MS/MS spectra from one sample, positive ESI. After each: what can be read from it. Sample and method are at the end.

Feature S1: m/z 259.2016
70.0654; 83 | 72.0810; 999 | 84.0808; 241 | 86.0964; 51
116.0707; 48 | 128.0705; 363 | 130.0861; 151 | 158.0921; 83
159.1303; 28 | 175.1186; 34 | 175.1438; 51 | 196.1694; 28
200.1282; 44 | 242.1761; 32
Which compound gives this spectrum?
C13H27N2O3+; most likely C13H26N2O3 as [M+H]+. No structure assigned. Confidence 0.91. Eluted at 52 s.
Peak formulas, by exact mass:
70.0654 = C4H8N+
72.0810 = C4H10N+
84.0808 = C5H10N+
86.0964 = C5H12N+
116.0707 = C5H10NO2+
128.0705 = C6H10NO2+
130.0861 = C6H12NO2+
175.1438 = C8H19N2O2+
200.1282 = C10H18NO3+

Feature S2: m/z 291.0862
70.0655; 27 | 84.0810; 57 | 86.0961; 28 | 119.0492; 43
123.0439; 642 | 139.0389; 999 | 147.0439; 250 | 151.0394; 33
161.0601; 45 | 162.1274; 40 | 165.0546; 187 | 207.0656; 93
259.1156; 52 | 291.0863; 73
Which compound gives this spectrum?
[M+H]+, C15H14O6, Oc1cc(O)c2c(c1)OC(c1ccc(O)c(O)c1)C(O)C2, epicatechin [level 2] Alternative with the same formula: 3`,4,4`,5,7-Pentahydroxyflavan (Oc1cc(O)c2c(c1)OC(c1ccc(O)c(O)c1)CC2O). Eluted at 71 s.
Peak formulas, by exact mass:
119.0492 = C8H7O+
123.0439 = C7H7O2+
139.0389 = C7H7O3+
147.0439 = C9H7O2+
151.0394 = C8H7O3+
161.0601 = C10H9O2+
165.0546 = C9H9O3+
207.0656 = C11H11O4+
291.0863 = C15H15O6+ (precursor)

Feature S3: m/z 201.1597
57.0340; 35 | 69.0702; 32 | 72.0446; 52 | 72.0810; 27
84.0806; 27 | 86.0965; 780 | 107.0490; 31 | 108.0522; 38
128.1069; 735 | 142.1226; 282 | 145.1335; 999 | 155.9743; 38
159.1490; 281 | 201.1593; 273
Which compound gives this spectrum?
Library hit: N(CCCCCNC(C)=O)C(=O)CC; C10H20N2O2; [M+H]+. Eluted at 72 s.
Peak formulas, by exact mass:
57.0340 = C3H5O+
69.0702 = C5H9+
72.0446 = C3H6NO+
72.0810 = C4H10N+
84.0806 = C5H10N+
86.0965 = C5H12N+
128.1069 = C7H14NO+
142.1226 = C8H16NO+
145.1335 = C7H17N2O+
159.1490 = C8H19N2O+
201.1593 = C10H21N2O2+ (precursor)

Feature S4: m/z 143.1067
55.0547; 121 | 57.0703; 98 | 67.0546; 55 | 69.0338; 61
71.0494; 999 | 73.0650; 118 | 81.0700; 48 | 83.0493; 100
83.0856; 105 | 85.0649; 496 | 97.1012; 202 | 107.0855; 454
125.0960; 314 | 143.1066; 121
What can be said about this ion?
C8H15O2+; most likely C8H14O2 as [M+H]+. No structure assigned. Confidence 0.89. Eluted at 49 s.
Peak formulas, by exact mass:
55.0547 = C4H7+
57.0703 = C4H9+
67.0546 = C5H7+
69.0338 = C4H5O+
71.0494 = C4H7O+
73.0650 = C4H9O+
81.0700 = C6H9+
83.0493 = C5H7O+
83.0856 = C6H11+
85.0649 = C5H9O+
97.1012 = C7H13+
107.0855 = C8H11+
125.0960 = C8H13O+
143.1066 = C8H15O2+ (precursor)

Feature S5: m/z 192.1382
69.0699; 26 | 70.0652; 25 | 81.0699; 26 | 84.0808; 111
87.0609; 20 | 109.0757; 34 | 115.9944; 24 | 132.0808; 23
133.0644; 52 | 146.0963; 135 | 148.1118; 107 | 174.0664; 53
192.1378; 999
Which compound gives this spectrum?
The ion is C12H18NO+. Confidence 0.97. Eluted at 48 s.
Peak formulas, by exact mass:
69.0699 = C5H9+
70.0652 = C4H8N+
81.0699 = C6H9+
84.0808 = C5H10N+
132.0808 = C9H10N+
133.0644 = C9H9O+
146.0963 = C10H12N+
148.1118 = C10H14N+
192.1378 = C12H18NO+ (precursor)

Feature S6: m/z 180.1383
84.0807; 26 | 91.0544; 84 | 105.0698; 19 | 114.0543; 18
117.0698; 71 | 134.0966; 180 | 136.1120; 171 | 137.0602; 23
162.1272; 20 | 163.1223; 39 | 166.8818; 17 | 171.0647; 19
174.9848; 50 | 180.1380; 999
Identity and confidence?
The ion is C11H18NO+. Confidence 1.00. Eluted at 58 s.
Peak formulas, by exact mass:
84.0807 = C5H10N+
91.0544 = C7H7+
105.0698 = C8H9+
117.0698 = C9H9+
134.0966 = C9H12N+
136.1120 = C9H14N+
162.1272 = C11H16N+
180.1380 = C11H18NO+ (precursor)

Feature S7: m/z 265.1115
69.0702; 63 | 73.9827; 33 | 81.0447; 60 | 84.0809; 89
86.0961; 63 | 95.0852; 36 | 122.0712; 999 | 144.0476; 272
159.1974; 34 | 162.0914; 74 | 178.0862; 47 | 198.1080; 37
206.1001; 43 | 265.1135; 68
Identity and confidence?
The ion is C12H17N4OS+. Class: Diazines. Confidence 1.00. Eluted at 65 s.
Peak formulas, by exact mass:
69.0702 = C5H9+
81.0447 = C4H5N2+
84.0809 = C5H10N+
86.0961 = C5H12N+
122.0712 = C6H8N3+
144.0476 = C6H10NOS+
162.0914 = C10H12NO+
265.1135 = C12H17N4OS+ (precursor)

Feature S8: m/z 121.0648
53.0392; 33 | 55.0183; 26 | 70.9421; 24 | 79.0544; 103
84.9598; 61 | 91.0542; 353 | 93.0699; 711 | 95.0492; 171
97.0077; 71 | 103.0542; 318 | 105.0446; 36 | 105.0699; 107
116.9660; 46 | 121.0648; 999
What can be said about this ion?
The ion is C8H9O+. Confidence 1.00. Eluted at 70 s.
Peak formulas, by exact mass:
53.0392 = C4H5+
79.0544 = C6H7+
91.0542 = C7H7+
93.0699 = C7H9+
95.0492 = C6H7O+
103.0542 = C8H7+
121.0648 = C8H9O+ (precursor)

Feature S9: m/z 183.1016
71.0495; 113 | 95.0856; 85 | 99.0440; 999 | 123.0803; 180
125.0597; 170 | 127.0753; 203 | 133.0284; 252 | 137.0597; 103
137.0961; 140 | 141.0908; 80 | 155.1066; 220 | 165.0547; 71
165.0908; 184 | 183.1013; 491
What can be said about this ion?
The ion is C10H15O3+. Confidence 1.00. Eluted at 74 s.
Peak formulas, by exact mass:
71.0495 = C4H7O+
95.0856 = C7H11+
99.0440 = C5H7O2+
123.0803 = C8H11O+
125.0597 = C7H9O2+
127.0753 = C7H11O2+
137.0597 = C8H9O2+
137.0961 = C9H13O+
141.0908 = C8H13O2+
155.1066 = C9H15O2+
165.0908 = C10H13O2+
183.1013 = C10H15O3+ (precursor)

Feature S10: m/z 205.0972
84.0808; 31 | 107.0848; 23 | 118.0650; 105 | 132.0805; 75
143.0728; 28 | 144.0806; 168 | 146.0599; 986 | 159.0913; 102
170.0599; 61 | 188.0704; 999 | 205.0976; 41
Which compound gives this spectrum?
C11H12N2O2, seen as [M+H]+. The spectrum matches Tryptophan, NC(Cc1c[nH]c2ccccc12)C(=O)O (MSI level 2). Could also be O=C(O)CNCc1c[nH]c2ccccc12. Eluted at 50 s.
Peak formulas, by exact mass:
118.0650 = C8H8N+
132.0805 = C9H10N+
144.0806 = C10H10N+
146.0599 = C9H8NO+
159.0913 = C10H11N2+
170.0599 = C11H8NO+
188.0704 = C11H10NO2+
205.0976 = C11H13N2O2+ (precursor)

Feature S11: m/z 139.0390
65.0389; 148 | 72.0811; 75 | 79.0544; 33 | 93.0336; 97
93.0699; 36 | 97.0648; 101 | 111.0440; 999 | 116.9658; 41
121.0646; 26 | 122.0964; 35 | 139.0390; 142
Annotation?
C7H7O3+; most likely C7H6O3 as [M+H]+. No structure assigned. Confidence 0.92. Eluted at 62 s.
Structure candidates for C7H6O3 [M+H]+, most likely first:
3,4-Dihydroxybenzaldehyde, O=Cc1ccc(O)c(O)c1 (0.18)
3,5-Dihydroxybenzaldehyde, O=Cc1cc(O)cc(O)c1 (0.07)
2,3-Dihydroxybenzaldehyde, O=Cc1cccc(O)c1O (0.05)
2,5-Dihydroxybenzaldehyde, O=Cc1cc(O)ccc1O (0.03)
something else (0.67)
Peak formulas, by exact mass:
65.0389 = C5H5+
93.0336 = C6H5O+
111.0440 = C6H7O2+
139.0390 = C7H7O3+ (precursor)

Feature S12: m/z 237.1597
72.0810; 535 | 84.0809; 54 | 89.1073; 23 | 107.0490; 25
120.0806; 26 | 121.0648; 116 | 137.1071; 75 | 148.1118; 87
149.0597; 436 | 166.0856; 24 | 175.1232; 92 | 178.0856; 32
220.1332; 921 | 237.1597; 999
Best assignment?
C13H21N2O2+; most likely C13H20N2O2 as [M+H]+. No structure assigned. Class: Benzene and substituted derivatives. Confidence 0.97. Eluted at 57 s.
Structure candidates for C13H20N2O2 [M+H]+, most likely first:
N-(4-aminobutyl)-3-(2-hydroxyphenyl)propanamide, NCCCCNC(=O)CCc1ccccc1O (0.10)
N-(4-aminobutyl)-3-(4-hydroxyphenyl)propanimidic acid, NCCCCNC(=O)CCc1ccc(O)cc1 (0.08)
NCCCCNC(=O)CCc1cccc(O)c1 (in silico) (0.03)
something else (0.79)
Peak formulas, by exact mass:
72.0810 = C4H10N+
84.0809 = C5H10N+
121.0648 = C8H9O+
137.1071 = C8H13N2+
148.1118 = C10H14N+
149.0597 = C9H9O2+
175.1232 = C11H15N2+
220.1332 = C13H18NO2+
237.1597 = C13H21N2O2+ (precursor)

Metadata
Source given for the study: environmental samples
Instrument: Q Exactive
Study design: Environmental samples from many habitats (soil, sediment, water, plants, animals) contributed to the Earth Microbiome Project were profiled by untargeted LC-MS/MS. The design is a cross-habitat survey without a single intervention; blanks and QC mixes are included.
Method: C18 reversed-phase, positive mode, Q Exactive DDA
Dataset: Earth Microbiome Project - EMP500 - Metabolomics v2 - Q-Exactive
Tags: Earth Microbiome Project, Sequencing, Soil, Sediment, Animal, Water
